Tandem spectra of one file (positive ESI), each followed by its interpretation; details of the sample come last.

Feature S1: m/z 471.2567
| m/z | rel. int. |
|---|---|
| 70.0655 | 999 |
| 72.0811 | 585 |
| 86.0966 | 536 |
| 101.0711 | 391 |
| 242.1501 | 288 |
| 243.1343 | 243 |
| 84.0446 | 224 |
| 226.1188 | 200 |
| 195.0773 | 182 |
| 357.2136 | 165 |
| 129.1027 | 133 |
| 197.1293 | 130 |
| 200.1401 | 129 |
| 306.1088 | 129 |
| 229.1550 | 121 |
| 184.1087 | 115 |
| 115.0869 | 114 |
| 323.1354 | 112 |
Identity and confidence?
Likely formula C20H34N6O7 ([M+H]+, ion C20H35N6O7+). tR 105 s.
Ranked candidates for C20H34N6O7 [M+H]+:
CC(C)CC(NC(=O)C(CCC(N)=O)NC(=O)C1CCCN1C(=O)C(N)CC(N)=O)C(=O)O (in silico) (9%)
CCC(C)C(NC(=O)C(CCC(N)=O)NC(=O)C1CCCN1C(=O)C(N)CC(N)=O)C(=O)O (in silico) (4%)
not listed (87%)
Peaks:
70.0655 C4H8N+
72.0811 C4H10N+
84.0446 C4H6NO+
86.0966 C5H12N+
101.0711 C4H9N2O+
115.0869 C5H11N2O+
129.1027 C6H13N2O+
184.1087 C8H14N3O2+
195.0773 C9H11N2O3+
197.1293 C10H17N2O2+
200.1401 C9H18N3O2+
226.1188 C10H16N3O3+
229.1550 C11H21N2O3+
242.1501 C11H20N3O3+
243.1343 C11H19N2O4+
323.1354 C14H19N4O5+ loss of C6H16N2O2
357.2136 C16H29N4O5+ loss of C4H6N2O2

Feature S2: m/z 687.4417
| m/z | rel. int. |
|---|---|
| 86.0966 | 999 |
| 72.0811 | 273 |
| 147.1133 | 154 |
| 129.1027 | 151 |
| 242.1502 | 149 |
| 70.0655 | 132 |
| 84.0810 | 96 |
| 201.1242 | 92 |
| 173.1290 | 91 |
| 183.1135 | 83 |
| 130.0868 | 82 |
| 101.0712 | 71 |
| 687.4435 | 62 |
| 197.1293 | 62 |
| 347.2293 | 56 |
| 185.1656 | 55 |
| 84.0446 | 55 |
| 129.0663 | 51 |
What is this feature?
Composition C31H59N8O9+; not identified further. tR 110 s.
Peaks:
70.0655 C4H8N+
72.0811 C4H10N+
84.0446 C4H6NO+
84.0810 C5H10N+
86.0966 C5H12N+
101.0712 C4H9N2O+
129.0663 C5H9N2O2+
129.1027 C6H13N2O+
130.0868 C6H12NO2+
147.1133 C6H15N2O2+
173.1290 C8H17N2O2+
183.1135 C9H15N2O2+
185.1656 C10H21N2O+
197.1293 C10H17N2O2+
201.1242 C9H17N2O3+
242.1502 C11H20N3O3+
347.2293 C15H31N4O5+
687.4435 precursor

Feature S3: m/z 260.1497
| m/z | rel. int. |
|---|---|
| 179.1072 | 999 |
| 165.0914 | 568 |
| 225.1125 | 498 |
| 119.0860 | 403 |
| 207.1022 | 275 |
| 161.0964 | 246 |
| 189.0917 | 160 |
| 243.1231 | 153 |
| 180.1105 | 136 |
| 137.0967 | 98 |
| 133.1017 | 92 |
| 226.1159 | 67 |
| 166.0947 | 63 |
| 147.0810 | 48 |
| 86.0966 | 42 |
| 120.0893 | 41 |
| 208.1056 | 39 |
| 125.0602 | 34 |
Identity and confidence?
Composition C12H22NO5+; not identified further. tR 139 s.
Peaks:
119.0860 C9H11+ loss of C3H11NO5
133.1017 C10H13+ loss of C2H9NO5
137.0967 C9H13O+ loss of C3H9NO4
147.0810 C10H11O+ loss of C2H11NO4
161.0964 C11H13O+ loss of CH9NO4
165.0914 C10H13O2+ loss of C2H9NO3
179.1072 C11H15O2+ loss of CH7NO3
189.0917 C12H13O2+ loss of H9NO3
207.1022 C12H15O3+ loss of 2 H2O + NH3
225.1125 C12H17O4+ loss of H2O + NH3
243.1231 C12H19O5+ loss of NH3

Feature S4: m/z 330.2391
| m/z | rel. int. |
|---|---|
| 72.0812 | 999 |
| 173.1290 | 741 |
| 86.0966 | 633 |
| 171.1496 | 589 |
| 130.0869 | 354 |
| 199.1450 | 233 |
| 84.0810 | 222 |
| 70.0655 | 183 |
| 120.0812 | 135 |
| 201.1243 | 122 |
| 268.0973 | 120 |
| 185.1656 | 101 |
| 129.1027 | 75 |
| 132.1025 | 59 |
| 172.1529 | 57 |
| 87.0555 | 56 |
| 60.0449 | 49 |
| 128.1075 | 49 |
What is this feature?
Likely formula C16H31N3O4 ([M+H]+, ion C16H32N3O4+). tR 129 s.
Ranked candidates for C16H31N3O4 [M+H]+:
Val-Val-Ile, CCC(C)C(NC(=O)C(NC(=O)C(N)C(C)C)C(C)C)C(=O)O (30%)
Val-Val-Leu, CC(C)CC(NC(=O)C(NC(=O)C(N)C(C)C)C(C)C)C(=O)O (9%)
not listed (61%)
Peaks:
60.0449 C2H6NO+
70.0655 C4H8N+
72.0812 C4H10N+
84.0810 C5H10N+
86.0966 C5H12N+
87.0555 C3H7N2O+
120.0812 C8H10N+
128.1075 C7H14NO+
129.1027 C6H13N2O+
130.0869 C6H12NO2+
132.1025 C6H14NO2+ loss of C10H18N2O2
171.1496 C9H19N2O+ loss of C7H13NO3
173.1290 C8H17N2O2+ loss of C8H15NO2
185.1656 C10H21N2O+ loss of C6H11NO3
199.1450 C10H19N2O2+ loss of C6H13NO2
201.1243 C9H17N2O3+ loss of C7H15NO

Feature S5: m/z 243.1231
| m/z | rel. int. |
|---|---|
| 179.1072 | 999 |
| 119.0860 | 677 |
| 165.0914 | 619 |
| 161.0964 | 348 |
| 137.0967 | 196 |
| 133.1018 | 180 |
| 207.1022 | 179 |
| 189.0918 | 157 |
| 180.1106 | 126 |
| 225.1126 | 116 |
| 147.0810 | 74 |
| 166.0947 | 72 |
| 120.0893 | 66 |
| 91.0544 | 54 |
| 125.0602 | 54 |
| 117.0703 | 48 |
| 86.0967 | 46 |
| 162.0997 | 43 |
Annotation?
Composition C12H19O5+; not identified further. tR 139 s.
Peaks:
91.0544 C7H7+ loss of C5H12O5
117.0703 C9H9+ loss of C3H10O5
119.0860 C9H11+ loss of C3H8O5
125.0602 C7H9O2+ loss of C5H10O3
133.1018 C10H13+ loss of C2H6O5
137.0967 C9H13O+ loss of C3H6O4
147.0810 C10H11O+ loss of C2H8O4
161.0964 C11H13O+ loss of CH6O4
165.0914 C10H13O2+ loss of C2H6O3
179.1072 C11H15O2+ loss of CH2O2 + H2O
189.0918 C12H13O2+ loss of 3 H2O
207.1022 C12H15O3+ loss of 2 H2O
225.1126 C12H17O4+ loss of H2O

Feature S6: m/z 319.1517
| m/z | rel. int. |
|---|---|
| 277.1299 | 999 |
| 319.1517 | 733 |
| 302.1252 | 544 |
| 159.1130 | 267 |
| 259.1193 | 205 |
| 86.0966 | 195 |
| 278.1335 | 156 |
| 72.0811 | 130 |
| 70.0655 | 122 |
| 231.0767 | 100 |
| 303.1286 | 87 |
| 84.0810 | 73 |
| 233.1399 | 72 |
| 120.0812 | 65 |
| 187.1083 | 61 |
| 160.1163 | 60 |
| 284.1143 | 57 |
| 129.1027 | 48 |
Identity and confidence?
Tentative composition C14H19N6O3+. tR 104 s.
Peaks:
70.0655 C4H8N+
72.0811 C4H10N+
84.0810 C5H10N+
86.0966 C5H12N+
120.0812 C8H10N+ loss of C6H9N5O3
129.1027 C6H13N2O+ loss of C8H6N4O2
159.1130 C7H15N2O2+ loss of C7H4N4O
187.1083 C8H15N2O3+ loss of C6H4N4
231.0767 C12H11N2O3+ loss of C2H8N4
233.1399 C12H17N4O+ loss of C2H2N2O2
259.1193 C13H15N4O2+ loss of CH4N2O
277.1299 C13H17N4O3+ loss of CH2N2
284.1143 C14H14N5O2+ loss of H2O + NH3
302.1252 C14H16N5O3+ loss of NH3
319.1517 precursor

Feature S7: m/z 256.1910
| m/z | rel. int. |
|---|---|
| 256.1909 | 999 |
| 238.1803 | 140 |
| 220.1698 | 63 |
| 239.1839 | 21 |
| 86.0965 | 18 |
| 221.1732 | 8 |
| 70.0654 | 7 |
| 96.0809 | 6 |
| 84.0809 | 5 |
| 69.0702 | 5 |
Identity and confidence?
Likely formula C14H25NO3 ([M+H]+, ion C14H26NO3+). tR 110 s.
Peaks:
70.0654 C4H8N+ loss of C10H18O3
86.0965 C5H12N+ loss of C9H14O3
96.0809 C6H10N+ loss of C8H16O3
220.1698 C14H22NO+ loss of 2 H2O
238.1803 C14H24NO2+ loss of H2O
256.1909 precursor

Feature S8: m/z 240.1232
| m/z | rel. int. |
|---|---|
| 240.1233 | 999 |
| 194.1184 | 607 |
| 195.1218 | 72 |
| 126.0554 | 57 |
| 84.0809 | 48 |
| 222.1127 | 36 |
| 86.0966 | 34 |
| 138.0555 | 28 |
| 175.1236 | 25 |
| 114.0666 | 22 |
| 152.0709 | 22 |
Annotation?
Likely formula C12H17NO4 ([M+H]+, ion C12H18NO4+). tR 119 s.
Peaks:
84.0809 C5H10N+ loss of C7H8O4
86.0966 C5H12N+ loss of C7H6O4
126.0554 C6H8NO2+ loss of C6H10O2
138.0555 C7H8NO2+ loss of C5H10O2
194.1184 C11H16NO2+ loss of CH2O2
222.1127 C12H16NO3+ loss of H2O
240.1233 precursor

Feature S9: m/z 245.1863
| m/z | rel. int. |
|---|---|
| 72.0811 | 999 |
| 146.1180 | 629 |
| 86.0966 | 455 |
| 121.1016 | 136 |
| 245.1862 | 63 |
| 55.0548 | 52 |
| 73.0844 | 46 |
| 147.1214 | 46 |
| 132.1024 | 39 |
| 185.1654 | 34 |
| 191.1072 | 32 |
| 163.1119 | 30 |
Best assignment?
Likely formula C12H24N2O3 ([M+H]+, ion C12H25N2O3+). tR 134 s.
Peaks:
55.0548 C4H7+ loss of C8H18N2O3
72.0811 C4H10N+ loss of C8H15NO3
86.0966 C5H12N+ loss of C7H13NO3
121.1016 C9H13+ loss of C3H12N2O3
146.1180 C7H16NO2+ loss of C5H9NO
245.1862 precursor

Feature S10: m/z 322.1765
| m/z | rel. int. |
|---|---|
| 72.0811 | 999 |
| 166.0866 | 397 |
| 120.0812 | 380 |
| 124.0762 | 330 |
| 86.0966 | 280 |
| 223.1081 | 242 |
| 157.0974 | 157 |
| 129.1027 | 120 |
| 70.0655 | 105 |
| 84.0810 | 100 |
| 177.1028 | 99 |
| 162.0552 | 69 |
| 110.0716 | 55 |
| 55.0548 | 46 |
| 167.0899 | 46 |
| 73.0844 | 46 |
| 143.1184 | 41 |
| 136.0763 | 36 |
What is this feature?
Likely formula C16H23N3O4 ([M+H]+, ion C16H24N3O4+). tR 125 s.
Ranked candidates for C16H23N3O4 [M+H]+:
Val-Gly-Phe, CC(C)C(N)C(=O)NCC(=O)NC(Cc1ccccc1)C(=O)O (48%)
not listed (52%)
Peaks:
55.0548 C4H7+
70.0655 C4H8N+
72.0811 C4H10N+
84.0810 C5H10N+
86.0966 C5H12N+
110.0716 C5H8N3+
120.0812 C8H10N+
124.0762 C7H10NO+ loss of C9H14N2O3
129.1027 C6H13N2O+ loss of C10H11NO3
143.1184 C7H15N2O+ loss of C9H9NO3
157.0974 C7H13N2O2+ loss of C9H11NO2
162.0552 C9H8NO2+ loss of C7H16N2O2
166.0866 C9H12NO2+ loss of C7H12N2O2
177.1028 C10H13N2O+ loss of C6H11NO3
223.1081 C11H15N2O3+ loss of C5H9NO

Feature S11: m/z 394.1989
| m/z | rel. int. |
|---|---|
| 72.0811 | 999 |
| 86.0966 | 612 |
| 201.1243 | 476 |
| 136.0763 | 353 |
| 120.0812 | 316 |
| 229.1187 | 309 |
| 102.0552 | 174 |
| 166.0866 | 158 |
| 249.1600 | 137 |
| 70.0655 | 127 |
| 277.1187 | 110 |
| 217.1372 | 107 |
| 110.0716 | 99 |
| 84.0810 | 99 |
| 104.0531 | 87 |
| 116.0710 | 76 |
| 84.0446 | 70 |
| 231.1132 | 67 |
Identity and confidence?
Formula C19H27N3O6, ion [M+H]+. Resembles Glu-Val-Phe (CC(C)C(NC(=O)C(N)CCC(=O)O)C(=O)NC(Cc1ccccc1)C(=O)O) but not peak for peak; possibly an isomer. tR 130 s.
Peaks:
70.0655 C4H8N+
72.0811 C4H10N+
84.0446 C4H6NO+
84.0810 C5H10N+
86.0966 C5H12N+
102.0552 C4H8NO2+
110.0716 C5H8N3+
116.0710 C5H10NO2+
120.0812 C8H10N+
136.0763 C8H10NO+
166.0866 C9H12NO2+
201.1243 C9H17N2O3+ loss of C10H11NO3
229.1187 C10H17N2O4+ loss of C9H11NO2

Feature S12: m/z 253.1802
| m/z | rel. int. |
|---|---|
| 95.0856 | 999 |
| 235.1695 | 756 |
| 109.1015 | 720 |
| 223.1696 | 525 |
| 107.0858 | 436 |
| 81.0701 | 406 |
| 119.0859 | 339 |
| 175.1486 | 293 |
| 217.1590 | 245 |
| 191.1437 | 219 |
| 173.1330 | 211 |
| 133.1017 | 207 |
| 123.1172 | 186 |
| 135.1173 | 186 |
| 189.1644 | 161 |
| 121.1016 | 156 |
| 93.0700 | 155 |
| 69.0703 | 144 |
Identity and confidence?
Likely formula C15H24O3 ([M+H]+, ion C15H25O3+). tR 130 s.
Peaks:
69.0703 C5H9+ loss of C10H16O3
81.0701 C6H9+ loss of C9H16O3
93.0700 C7H9+ loss of C8H16O3
95.0856 C7H11+ loss of C8H14O3
107.0858 C8H11+ loss of C7H14O3
109.1015 C8H13+ loss of C7H12O3
119.0859 C9H11+ loss of C6H14O3
121.1016 C9H13+ loss of C6H12O3
123.1172 C9H15+ loss of C6H10O3
133.1017 C10H13+ loss of C5H12O3
135.1173 C10H15+ loss of C5H10O3
173.1330 C13H17+ loss of C2H8O3
175.1486 C13H19+ loss of C2H6O3
189.1644 C14H21+ loss of CH2O2 + H2O
191.1437 C13H19O+ loss of C2H6O2
217.1590 C15H21O+ loss of 2 H2O
223.1696 C14H23O2+ loss of CH2O
235.1695 C15H23O2+ loss of H2O

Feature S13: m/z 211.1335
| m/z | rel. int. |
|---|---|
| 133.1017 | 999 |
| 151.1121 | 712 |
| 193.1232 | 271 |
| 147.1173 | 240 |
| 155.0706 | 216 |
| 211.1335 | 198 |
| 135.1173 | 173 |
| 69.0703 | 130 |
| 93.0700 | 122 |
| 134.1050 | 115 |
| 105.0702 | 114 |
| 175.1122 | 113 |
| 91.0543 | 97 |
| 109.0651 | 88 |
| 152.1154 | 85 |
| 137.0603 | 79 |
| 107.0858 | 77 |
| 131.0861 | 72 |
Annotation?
Putatively Jasmonic acid (C12H18O3, [M+H]+): CCC=CCC1C(=O)CCC1CC(=O)O. tR 136 s.
Peaks:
69.0703 C5H9+ (*CC=CCC)
91.0543 C7H7+ loss of C5H12O3
93.0700 C7H9+ loss of C5H10O3
105.0702 C8H9+ loss of C4H10O3
107.0858 C8H11+ loss of C4H8O3
109.0651 C7H9O+ loss of C5H10O2
131.0861 C10H11+ loss of C2H8O3
133.1017 C10H13+ loss of C2H6O3
137.0603 C8H9O2+ loss of C4H10O
147.1173 C11H15+ loss of CH2O2 + H2O
151.1121 C10H15O+ (*C1CCC(=O)C1CC=CCC)
155.0706 C8H11O3+ (*CC1C(=O)CCC1CC(=O)O)
175.1122 C12H15O+ loss of 2 H2O
193.1232 C12H17O2+ loss of H2O
211.1335 precursor

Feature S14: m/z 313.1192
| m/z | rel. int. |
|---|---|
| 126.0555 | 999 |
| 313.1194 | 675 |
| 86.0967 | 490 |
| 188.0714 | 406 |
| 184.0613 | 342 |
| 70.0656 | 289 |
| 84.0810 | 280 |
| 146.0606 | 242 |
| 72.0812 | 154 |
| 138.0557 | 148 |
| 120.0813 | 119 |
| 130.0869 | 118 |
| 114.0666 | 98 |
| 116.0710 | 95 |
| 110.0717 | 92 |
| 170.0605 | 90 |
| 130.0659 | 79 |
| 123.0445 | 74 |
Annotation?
Likely formula C17H16N2O4 ([M+H]+, ion C17H17N2O4+). tR 139 s.
Ranked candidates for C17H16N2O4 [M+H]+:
Calipyridone C, Cc1cc(O)cc(=O)n1C(Cc1c[nH]c2ccccc12)C(=O)O (50%)
2-(2,6-dihydroxyanilino)-3-(1H-indol-3-yl)propanoic acid, O=C(O)C(Cc1c[nH]c2ccccc12)Nc1c(O)cccc1O (3%)
not listed (47%)
Peaks:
70.0656 C4H8N+
72.0812 C4H10N+
84.0810 C5H10N+
116.0710 C5H10NO2+ loss of C12H7NO2
120.0813 C8H10N+ loss of C9H7NO4
123.0445 C7H7O2+ loss of C10H10N2O2
126.0555 C6H8NO2+ loss of C11H9NO2
130.0659 C9H8N+ loss of C8H9NO4
138.0557 C7H8NO2+ loss of C10H9NO2
146.0606 C9H8NO+ loss of C8H9NO3
170.0605 C11H8NO+ loss of C6H9NO3
184.0613 C8H10NO4+ loss of C9H7N
188.0714 C11H10NO2+ loss of C6H7NO2
313.1194 precursor

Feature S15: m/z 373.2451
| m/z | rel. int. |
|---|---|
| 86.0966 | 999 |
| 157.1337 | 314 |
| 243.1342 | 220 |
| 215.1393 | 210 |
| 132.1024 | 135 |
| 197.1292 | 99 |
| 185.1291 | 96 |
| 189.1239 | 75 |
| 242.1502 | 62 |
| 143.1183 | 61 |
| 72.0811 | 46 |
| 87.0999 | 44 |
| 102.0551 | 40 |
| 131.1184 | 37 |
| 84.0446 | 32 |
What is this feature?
Likely formula C17H32N4O5 ([M+H]+, ion C17H33N4O5+). Class: Polypeptides. tR 137 s.
Peaks:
72.0811 C4H10N+
86.0966 C5H12N+
132.1024 C6H14NO2+
143.1183 C7H15N2O+
157.1337 C8H17N2O+
185.1291 C9H17N2O2+ loss of C8H16N2O3
189.1239 C8H17N2O3+ loss of C9H16N2O2
197.1292 C10H17N2O2+ loss of C7H16N2O3
215.1393 C10H19N2O3+ loss of C7H14N2O2
242.1502 C11H20N3O3+ loss of C6H13NO2
243.1342 C11H19N2O4+ loss of C6H14N2O

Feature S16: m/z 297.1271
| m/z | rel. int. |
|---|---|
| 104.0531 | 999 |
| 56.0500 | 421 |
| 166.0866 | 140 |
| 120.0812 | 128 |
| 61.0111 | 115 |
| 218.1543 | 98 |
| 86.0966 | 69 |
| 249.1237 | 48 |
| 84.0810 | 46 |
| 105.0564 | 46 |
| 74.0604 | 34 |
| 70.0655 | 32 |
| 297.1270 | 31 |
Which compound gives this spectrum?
H-Met-Phe-OH, C14H20N2O3S, [M+H]+, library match (level 2). SMILES CSCCC(N)C(=O)NC(Cc1ccccc1)C(=O)O. tR 125 s.
Peaks:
56.0500 C3H6N+
61.0111 C2H5S+
70.0655 C4H8N+
74.0604 C3H8NO+
84.0810 C5H10N+
86.0966 C5H12N+
104.0531 C4H10NS+ (*C(N)CCSC)
120.0812 C8H10N+ phenylalanine immonium
166.0866 C9H12NO2+ (*NC(Cc1ccccc1)C(=O)O)
249.1237 C13H17N2O3+ loss of CH4S
297.1270 precursor

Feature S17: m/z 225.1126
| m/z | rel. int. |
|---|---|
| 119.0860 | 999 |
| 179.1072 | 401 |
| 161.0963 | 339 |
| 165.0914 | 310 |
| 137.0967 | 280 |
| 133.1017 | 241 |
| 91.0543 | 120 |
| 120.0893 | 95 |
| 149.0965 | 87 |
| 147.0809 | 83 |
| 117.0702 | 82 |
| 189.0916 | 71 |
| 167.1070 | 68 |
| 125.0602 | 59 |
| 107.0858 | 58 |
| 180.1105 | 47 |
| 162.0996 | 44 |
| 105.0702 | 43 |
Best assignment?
Composition C12H17O4+; not identified further. tR 138 s.
Peaks:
91.0543 C7H7+ loss of C5H10O4
105.0702 C8H9+ loss of C4H8O4
107.0858 C8H11+ loss of C4H6O4
117.0702 C9H9+ loss of C3H8O4
119.0860 C9H11+ loss of C3H6O4
125.0602 C7H9O2+ loss of C5H8O2
133.1017 C10H13+ loss of C2H4O4
137.0967 C9H13O+ loss of C3H4O3
147.0809 C10H11O+ loss of C2H6O3
149.0965 C10H13O+ loss of C2H4O3
161.0963 C11H13O+ loss of CH2O2 + H2O
165.0914 C10H13O2+ loss of C2H4O2
167.1070 C10H15O2+ loss of C2H2O2
179.1072 C11H15O2+ loss of CH2O2
189.0916 C12H13O2+ loss of 2 H2O

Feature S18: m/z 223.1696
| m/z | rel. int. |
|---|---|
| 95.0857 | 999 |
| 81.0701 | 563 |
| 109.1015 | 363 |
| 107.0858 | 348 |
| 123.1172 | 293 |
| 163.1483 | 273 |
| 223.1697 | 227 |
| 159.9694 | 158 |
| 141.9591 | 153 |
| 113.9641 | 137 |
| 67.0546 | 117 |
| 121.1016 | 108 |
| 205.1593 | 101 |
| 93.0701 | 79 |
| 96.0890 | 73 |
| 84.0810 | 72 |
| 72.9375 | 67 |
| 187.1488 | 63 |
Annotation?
Composition C14H23O2+; not identified further. tR 131 s.
Peaks:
67.0546 C5H7+ loss of C9H16O2
81.0701 C6H9+ loss of C8H14O2
93.0701 C7H9+ loss of C7H14O2
95.0857 C7H11+ loss of C7H12O2
107.0858 C8H11+ loss of C6H12O2
109.1015 C8H13+ loss of C6H10O2
121.1016 C9H13+ loss of C5H10O2
123.1172 C9H15+ loss of C5H8O2
163.1483 C12H19+ loss of C2H4O2
187.1488 C14H19+ loss of 2 H2O
205.1593 C14H21O+ loss of H2O
223.1697 precursor

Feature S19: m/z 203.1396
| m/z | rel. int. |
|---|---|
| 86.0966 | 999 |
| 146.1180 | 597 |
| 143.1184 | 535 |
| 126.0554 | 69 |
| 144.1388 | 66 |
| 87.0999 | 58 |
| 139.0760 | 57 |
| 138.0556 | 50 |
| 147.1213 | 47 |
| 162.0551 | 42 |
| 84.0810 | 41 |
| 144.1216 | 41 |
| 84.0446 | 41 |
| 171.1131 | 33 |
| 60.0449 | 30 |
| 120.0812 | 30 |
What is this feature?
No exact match. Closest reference: Gly-Ile, CCC(C)C(NC(=O)CN)C(=O)O ([M+H]+ 189.1234), shifted by +14.0157 (+CH2). 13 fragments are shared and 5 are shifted. Formula C9H18N2O3, [M+H]+. Reads as one more CH2 (methylated form or homolog). Treat the relationship as a lead only. tR 106 s.
Peaks:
60.0449 C2H6NO+ loss of C7H13NO2
84.0446 C4H6NO+ loss of C5H13NO2
84.0810 C5H10N+ loss of C4H9NO3
86.0966 C5H12N+ loss of C4H7NO3
120.0812 C8H10N+ loss of CH9NO3
126.0554 C6H8NO2+ loss of C3H11NO
143.1184 C7H15N2O+ loss of C2H4O2
146.1180 C7H16NO2+ loss of C2H3NO
171.1131 C8H15N2O2+ loss of CH4O

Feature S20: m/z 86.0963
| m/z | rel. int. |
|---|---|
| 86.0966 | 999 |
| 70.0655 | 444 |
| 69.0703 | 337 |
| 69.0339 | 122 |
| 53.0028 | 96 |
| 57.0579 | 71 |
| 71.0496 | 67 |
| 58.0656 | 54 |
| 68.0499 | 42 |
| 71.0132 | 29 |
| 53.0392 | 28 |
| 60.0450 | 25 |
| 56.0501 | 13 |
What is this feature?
Composition C5H12N+; not identified further. May be an in-source fragment. tR 118 s.
Peaks:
58.0656 C3H8N+ loss of C2H4
69.0703 C5H9+ loss of NH3
70.0655 C4H8N+ loss of CH4
86.0966 precursor

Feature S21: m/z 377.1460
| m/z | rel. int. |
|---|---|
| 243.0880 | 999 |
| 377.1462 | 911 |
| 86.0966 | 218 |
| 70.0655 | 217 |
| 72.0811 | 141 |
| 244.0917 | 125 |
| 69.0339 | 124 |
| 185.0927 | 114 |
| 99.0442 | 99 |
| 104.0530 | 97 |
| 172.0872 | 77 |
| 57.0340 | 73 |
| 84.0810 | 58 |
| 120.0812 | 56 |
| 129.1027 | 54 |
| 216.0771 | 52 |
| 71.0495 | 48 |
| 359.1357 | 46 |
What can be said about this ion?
[M+H]+ of C17H20N4O6. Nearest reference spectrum Riboflavin, Cc1cc2nc3c(=O)[nH]c(=O)nc-3n(CC(O)C(O)C(O)CO)c2cc1C; the fit is partial, so an isomer is as likely. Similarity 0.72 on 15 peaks. tR 124 s.
Peaks:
57.0340 C3H5O+
69.0339 C4H5O+
71.0495 C4H7O+
99.0442 C5H7O2+
172.0872 C10H10N3+
216.0771 C11H10N3O2+ loss of C6H11NO4
359.1357 C17H19N4O5+ loss of H2O
377.1462 precursor

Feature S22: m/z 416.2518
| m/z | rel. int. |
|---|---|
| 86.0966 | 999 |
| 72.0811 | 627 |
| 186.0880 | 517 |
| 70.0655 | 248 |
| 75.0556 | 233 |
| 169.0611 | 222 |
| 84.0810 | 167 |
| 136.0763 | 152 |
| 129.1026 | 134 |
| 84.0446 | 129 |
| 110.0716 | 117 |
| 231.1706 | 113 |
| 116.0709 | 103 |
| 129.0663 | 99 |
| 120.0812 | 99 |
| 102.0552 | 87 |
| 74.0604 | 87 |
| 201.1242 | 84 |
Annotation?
Likely formula C18H33N5O6 ([M+H]+, ion C18H34N5O6+). tR 109 s.
Peaks:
70.0655 C4H8N+
72.0811 C4H10N+
74.0604 C3H8NO+
75.0556 C2H7N2O+
84.0446 C4H6NO+
84.0810 C5H10N+
86.0966 C5H12N+
102.0552 C4H8NO2+
110.0716 C5H8N3+
116.0709 C5H10NO2+
120.0812 C8H10N+
129.0663 C5H9N2O2+
129.1026 C6H13N2O+
136.0763 C8H10NO+
169.0611 C7H9N2O3+
186.0880 C7H12N3O3+
201.1242 C9H17N2O3+
231.1706 C11H23N2O3+ loss of C7H11N3O3

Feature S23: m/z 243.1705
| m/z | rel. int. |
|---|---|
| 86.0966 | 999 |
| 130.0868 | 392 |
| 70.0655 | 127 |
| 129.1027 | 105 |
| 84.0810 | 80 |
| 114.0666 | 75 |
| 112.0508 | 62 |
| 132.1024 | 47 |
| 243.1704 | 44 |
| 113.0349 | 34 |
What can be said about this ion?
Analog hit: H-Leu-Ile-OH | CCC(C)C(NC(=O)C(N)CC(C)C)C(=O)O | [M+H]+ | delta -2.0157 | -H2. 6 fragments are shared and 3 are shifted. That gives C12H22N2O3 ([M+H]+). The link is tentative. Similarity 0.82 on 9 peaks. tR 123 s.
Peaks:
70.0655 C4H8N+ loss of C8H15NO3
84.0810 C5H10N+ loss of C7H13NO3
86.0966 C5H12N+ loss of C7H11NO3
129.1027 C6H13N2O+ loss of C6H10O2
130.0868 C6H12NO2+ loss of C6H11NO
132.1024 C6H14NO2+ loss of C6H9NO
243.1704 precursor

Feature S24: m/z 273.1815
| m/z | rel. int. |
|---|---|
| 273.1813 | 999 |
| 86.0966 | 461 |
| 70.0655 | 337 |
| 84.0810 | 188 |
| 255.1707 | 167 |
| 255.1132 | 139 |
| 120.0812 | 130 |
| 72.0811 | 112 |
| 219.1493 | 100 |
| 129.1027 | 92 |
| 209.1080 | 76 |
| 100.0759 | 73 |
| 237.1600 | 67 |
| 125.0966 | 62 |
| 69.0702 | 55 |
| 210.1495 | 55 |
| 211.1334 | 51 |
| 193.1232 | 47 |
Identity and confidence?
Tentative composition C13H25N2O4+. tR 122 s.
Peaks:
69.0702 C5H9+
70.0655 C4H8N+
72.0811 C4H10N+
84.0810 C5H10N+ loss of C8H15NO4
86.0966 C5H12N+ loss of C8H13NO4
100.0759 C5H10NO+ loss of C8H15NO3
120.0812 C8H10N+ loss of C5H15NO4
125.0966 C8H13O+ loss of C5H12N2O3
129.1027 C6H13N2O+ loss of C7H12O3
193.1232 C12H17O2+ loss of CH8N2O2
210.1495 C12H20NO2+ loss of CH5NO2
211.1334 C12H19O3+ loss of CH6N2O
219.1493 C13H19N2O+ loss of 3 H2O
237.1600 C13H21N2O2+ loss of 2 H2O
255.1707 C13H23N2O3+ loss of H2O
273.1813 precursor

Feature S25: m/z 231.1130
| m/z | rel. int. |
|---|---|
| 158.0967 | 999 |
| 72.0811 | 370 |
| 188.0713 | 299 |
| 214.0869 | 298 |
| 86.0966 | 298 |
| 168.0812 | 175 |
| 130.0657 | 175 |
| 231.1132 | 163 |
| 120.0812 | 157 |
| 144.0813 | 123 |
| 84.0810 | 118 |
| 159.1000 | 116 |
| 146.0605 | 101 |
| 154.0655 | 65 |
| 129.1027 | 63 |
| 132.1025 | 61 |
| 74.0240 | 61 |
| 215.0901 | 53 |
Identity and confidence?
C13H14N2O2, [M+H]+: Tetrahydroharman-3-carboxylic acid or an isomer (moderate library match). CC1NC(C(=O)O)Cc2c1[nH]c1ccccc21. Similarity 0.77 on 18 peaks. tR 111 s.
Peaks:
74.0240 C2H4NO2+ loss of C11H11N
130.0657 C9H8N+ loss of C4H7NO2
144.0813 C10H10N+ loss of C3H5NO2
146.0605 C9H8NO+ loss of C4H7NO
154.0655 C11H8N+ loss of C2H7NO2
158.0967 C11H12N+ loss of C2H3NO2
168.0812 C12H10N+ loss of CH5NO2
188.0713 C11H10NO2+ loss of C2H5N
214.0869 C13H12NO2+ loss of NH3
231.1132 precursor

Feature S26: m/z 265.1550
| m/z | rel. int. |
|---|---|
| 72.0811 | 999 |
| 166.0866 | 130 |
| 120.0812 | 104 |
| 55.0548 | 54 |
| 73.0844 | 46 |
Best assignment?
C14H20N2O3, seen as [M+H]+. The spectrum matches Valylphenylalanine, CC(C)C(N)C(=O)NC(Cc1ccccc1)C(=O)O (MSI level 2). tR 105 s.
Peaks:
55.0548 C4H7+
72.0811 C4H10N+ valine immonium
120.0812 C8H10N+ phenylalanine immonium
166.0866 C9H12NO2+ (*NC(Cc1ccccc1)C(=O)O)

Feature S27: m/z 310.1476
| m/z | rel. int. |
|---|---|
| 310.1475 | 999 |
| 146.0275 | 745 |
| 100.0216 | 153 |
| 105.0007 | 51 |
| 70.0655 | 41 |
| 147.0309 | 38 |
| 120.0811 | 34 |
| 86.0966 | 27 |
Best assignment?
Best formula C16H23NO3S as [M+H]+; not identified further. tR 104 s.
Peaks:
70.0655 C4H8N+
100.0216 C4H6NS+
105.0007 C3H5O2S+
120.0811 C8H10N+ loss of C8H14O3S
146.0275 C5H8NO2S+ loss of C11H16O
310.1475 precursor

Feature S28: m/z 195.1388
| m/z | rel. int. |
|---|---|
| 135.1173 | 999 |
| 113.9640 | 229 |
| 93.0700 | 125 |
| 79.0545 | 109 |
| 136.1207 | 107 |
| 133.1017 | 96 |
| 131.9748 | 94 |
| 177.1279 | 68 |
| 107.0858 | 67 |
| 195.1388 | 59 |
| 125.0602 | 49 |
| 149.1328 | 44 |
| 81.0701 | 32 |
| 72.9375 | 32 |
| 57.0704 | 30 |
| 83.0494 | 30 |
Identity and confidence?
Composition C12H19O2+; not identified further. tR 135 s.
Peaks:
79.0545 C6H7+ loss of C6H12O2
93.0700 C7H9+ loss of C5H10O2
107.0858 C8H11+ loss of C4H8O2
125.0602 C7H9O2+ loss of C5H10
133.1017 C10H13+ loss of C2H6O2
135.1173 C10H15+ loss of C2H4O2
149.1328 C11H17+ loss of CH2O2
177.1279 C12H17O+ loss of H2O
195.1388 precursor

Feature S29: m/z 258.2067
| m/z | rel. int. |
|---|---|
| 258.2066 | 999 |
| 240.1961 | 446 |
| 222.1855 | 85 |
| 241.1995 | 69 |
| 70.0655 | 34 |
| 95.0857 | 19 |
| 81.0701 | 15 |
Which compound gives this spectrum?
Likely formula C14H27NO3 ([M+H]+, ion C14H28NO3+). tR 132 s.
Ranked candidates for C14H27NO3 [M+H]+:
CC1NC(CCCCCCCC(=O)O)CCC1O (21%)
not listed (79%)
Peaks:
70.0655 C4H8N+ loss of C10H20O3
95.0857 C7H11+ loss of C7H17NO3
222.1855 C14H24NO+ loss of 2 H2O
240.1961 C14H26NO2+ loss of H2O
258.2066 precursor

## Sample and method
Source: Mus musculus
Instrument: Q-Exactive
Study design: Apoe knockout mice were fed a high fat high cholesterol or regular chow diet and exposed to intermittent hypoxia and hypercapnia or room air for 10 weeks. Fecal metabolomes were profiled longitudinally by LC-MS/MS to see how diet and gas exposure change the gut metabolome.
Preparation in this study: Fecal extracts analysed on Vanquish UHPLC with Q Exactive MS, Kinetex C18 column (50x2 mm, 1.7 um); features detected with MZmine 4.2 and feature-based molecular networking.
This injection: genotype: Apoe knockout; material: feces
Project: ApoEKO IHC mousegut
Repository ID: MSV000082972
